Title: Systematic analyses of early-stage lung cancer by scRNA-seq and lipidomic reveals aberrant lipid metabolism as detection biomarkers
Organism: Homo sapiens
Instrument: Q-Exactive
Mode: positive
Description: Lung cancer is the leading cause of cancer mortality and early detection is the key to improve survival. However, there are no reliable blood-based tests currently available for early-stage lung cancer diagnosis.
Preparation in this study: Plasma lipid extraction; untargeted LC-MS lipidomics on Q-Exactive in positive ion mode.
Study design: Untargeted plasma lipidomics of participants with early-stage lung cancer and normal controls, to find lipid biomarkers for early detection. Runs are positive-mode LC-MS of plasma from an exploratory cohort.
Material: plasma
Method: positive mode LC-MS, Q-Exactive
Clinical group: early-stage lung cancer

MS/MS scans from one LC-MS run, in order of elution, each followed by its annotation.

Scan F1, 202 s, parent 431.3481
#1 59.0612; 100 [C2H7N2+]
#2 119.0859; 29 [C9H11+]
#3 135.0808; 12 [C9H11O+]
#4 107.0864; 5 [C8H11+]
Interpretation: The ion is C23H47N2O5+. Another ion of the same compound would help confirm this.

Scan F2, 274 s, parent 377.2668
#1 377.2651; 100 [C21H38NaO4+ precursor]
#2 129.0185; 54 [C5H5O4+]
#3 185.0810; 39
#4 259.1545; 14
#5 59.0611; 9
#6 338.1499; 8
#7 244.1178; 7
#8 208.1713; 7
#9 241.2552; 7 [C16H33O+ (C5H5NaO3 lost)]
#10 90.9777; 7
#11 67.0689; 6
#12 81.0260; 6
Interpretation: Lipid MG 18:2 (C21H38O4, [M+Na]+); chains and positions are not fixed. Another ion of the same compound would help confirm this.

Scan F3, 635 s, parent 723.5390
#1 723.5423; 100 [C39H77N2NaO6P+ precursor]
#2 540.4758; 72
#3 664.4680; 47 [C36H68NNaO6P+ (C3H9N lost)]
#4 146.9820; 44
#5 86.0972; 44 [C5H12N+]
#6 541.4809; 15
#7 665.4706; 7
#8 500.4834; 3
#9 71.0736; 3
#10 88.1129; 3 [C5H14N+]
Interpretation: Lipid SM 34:2;O2 (C39H77N2O6P, [M+Na]+); chains and positions are not fixed.

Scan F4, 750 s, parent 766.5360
#1 184.0737; 100
#2 625.5199; 67
#3 86.0972; 20 [C5H12N+]
#4 95.0862; 17 [C7H11+]
#5 626.5244; 16
#6 81.0706; 15 [C6H9+]
#7 67.0551; 15 [C5H7+]
#8 91.0549; 13 [C7H7+]
#9 125.0003; 12
#10 339.2899; 11
#11 93.0705; 11 [C7H9+]
#12 79.0550; 10 [C6H7+]
#13 69.0707; 9 [C5H9+]
#14 83.0863; 8 [C6H11+]
#15 57.0708; 8 [C4H9+]
#16 119.0861; 7 [C9H11+]
#17 109.1018; 7 [C8H13+]
#18 105.0705; 7 [C8H9+]
#19 71.0865; 7 [C5H11+]
#20 133.1019; 6 [C10H13+]
#21 121.1016; 5 [C9H13+]
#22 131.0859; 5 [C10H11+]
#23 107.0863; 5 [C8H11+]
#24 117.0704; 4 [C9H9+]
#25 135.1174; 4 [C10H15+]
#26 97.1019; 4 [C7H13+]
Interpretation: The ion is C41H78NNaO8P+. Likely class: Glycerophospholipids. Another ion of the same compound would help confirm this.

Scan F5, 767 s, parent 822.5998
#1 184.0736; 100
#2 86.0971; 25 [C5H12N+]
#3 125.0001; 11
#4 822.6052; 7 [C45H86NNaO8P+ precursor]
#5 185.0770; 5
#6 60.0817; 5 [C3H10N+]
Interpretation: The ion is C45H86NNaO8P+. Likely class: Glycerophospholipids. Another ion of the same compound would help confirm this.

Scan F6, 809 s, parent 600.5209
#1 411.3471; 100 [C25H47O4+ (C10H23NO2 lost)]
#2 383.3157; 76 [C23H43O4+]
#3 71.0863; 47 [C5H11+]
#4 95.0861; 44 [C7H11+]
#5 57.0707; 39 [C4H9+]
#6 81.0706; 32 [C6H9+]
#7 85.1019; 30 [C6H13+]
#8 155.1437; 28 [C10H19O+]
#9 109.1017; 20 [C8H13+]
#10 439.3777; 14 [C27H51O4+ (C8H19NO2 lost)]
#11 88.1128; 13
#12 384.3180; 8
#13 67.0551; 8 [C5H7+]
#14 91.9321; 7
#15 83.0864; 7 [C6H11+]
#16 412.3490; 7
#17 183.1756; 6 [C12H23O+]
#18 127.1123; 5 [C8H15O+]
Interpretation: The ion is C35H70NO6+. Likely class: Glycerolipids.

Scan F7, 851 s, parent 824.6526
#1 184.0735; 100 [C5H15NO4P+]
#2 86.0971; 22 [C5H12N+]
#3 125.0002; 12 [C2H6O4P+]
#4 824.6576; 6 [C48H91NO7P+ precursor]
#5 59.0612; 5
Interpretation: Ion C48H91NO7P+, likely [M+H]+ of C48H90NO7P; structure open. Likely class: Glycerophospholipids.

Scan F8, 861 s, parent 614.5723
#1 579.5358; 100 [C37H71O4+ (H2O + NH3 lost)]
#2 71.0863; 36 [C5H11+]
#3 57.0708; 34 [C4H9+]
#4 341.3052; 33 [C21H41O3+]
#5 313.2745; 32 [C19H37O3+]
#6 95.0861; 30 [C7H11+]
#7 580.5372; 27
#8 85.1018; 24 [C6H13+]
#9 81.0706; 22 [C6H9+]
#10 109.1016; 16 [C8H13+]
#11 83.0863; 14 [C6H11+]
#12 97.1019; 10 [C7H13+]
#13 67.0551; 10 [C5H7+]
#14 69.0706; 9 [C5H9+]
#15 123.1170; 7 [C9H15+]
#16 91.9311; 7
#17 111.1174; 5 [C8H15+]
#18 57.0343; 4 [C3H5O+]
#19 239.2371; 4 [C16H31O+]
Interpretation: The ion is C37H76NO5+. Likely class: Glycerolipids.

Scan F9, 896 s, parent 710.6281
#1 59.0613; 100
#2 493.4256; 27 [C31H57O4+]
#3 95.0862; 27 [C7H11+]
#4 81.0706; 24 [C6H9+]
#5 57.0708; 22 [C4H9+]
#6 439.3792; 20 [C27H51O4+]
#7 521.4580; 18 [C33H61O4+ (C10H23NO2 lost)]
#8 437.3633; 18 [C27H49O4+]
#9 411.3475; 16 [C25H47O4+]
#10 549.4870; 16 [C35H65O4+ (C8H19NO2 lost)]
#11 71.0863; 15 [C5H11+]
#12 109.1015; 15 [C8H13+]
#13 67.0551; 14 [C5H7+]
#14 465.3943; 13 [C29H53O4+]
#15 69.0706; 13 [C5H9+]
#16 83.0863; 11 [C6H11+]
#17 91.9330; 9
#18 97.1018; 8 [C7H13+]
#19 85.1018; 7 [C6H13+]
#20 121.1014; 7 [C9H13+]
#21 123.1172; 6 [C9H15+]
#22 127.1121; 5 [C8H15O+]
#23 155.1433; 5 [C10H19O+]
Interpretation: triacylglycerol; TG 40:1; C43H80O6; [M+NH4]+. Sum composition; the individual chains are not resolved.

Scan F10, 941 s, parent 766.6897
#1 95.0862; 100 [C7H11+]
#2 493.4256; 93 [C31H57O4+]
#3 81.0706; 84 [C6H9+]
#4 467.4102; 83 [C29H55O4+]
#5 71.0863; 73 [C5H11+]
#6 57.0708; 68 [C4H9+]
#7 549.4880; 64 [C35H65O4+]
#8 109.1017; 60 [C8H13+]
#9 521.4576; 57 [C33H61O4+]
#10 67.0550; 46 [C5H7+]
#11 85.1019; 46 [C6H13+]
#12 83.0862; 45 [C6H11+]
#13 69.0707; 44 [C5H9+]
#14 495.4415; 41 [C31H59O4+]
#15 577.5193; 37 [C37H69O4+ (C10H23NO2 lost)]
#16 97.1019; 30 [C7H13+]
#17 123.1170; 21 [C9H15+]
#18 121.1016; 20 [C9H13+]
#19 494.4289; 18
#20 550.4923; 18
#21 468.4151; 17
#22 55.0551; 15 [C4H7+]
#23 135.1170; 15 [C10H15+]
#24 522.4617; 13
#25 155.1429; 13 [C10H19O+]
#26 93.0704; 13 [C7H9+]
#27 111.1171; 12 [C8H15+]
#28 79.0549; 10 [C6H7+]
Interpretation: Lipid: TG 44:1 (C47H88O6, [M+NH4]+).

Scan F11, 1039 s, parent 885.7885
#1 885.7873; 100 [C55H106NaO6+ precursor]
#2 95.0861; 24 [C7H11+]
#3 91.9316; 12
#4 628.8149; 8
#5 71.0863; 7 [C5H11+]
#6 594.2129; 7
#7 81.0708; 6 [C6H9+]
#8 109.1015; 5 [C8H13+]
Interpretation: Tentative composition C55H106NaO6+.
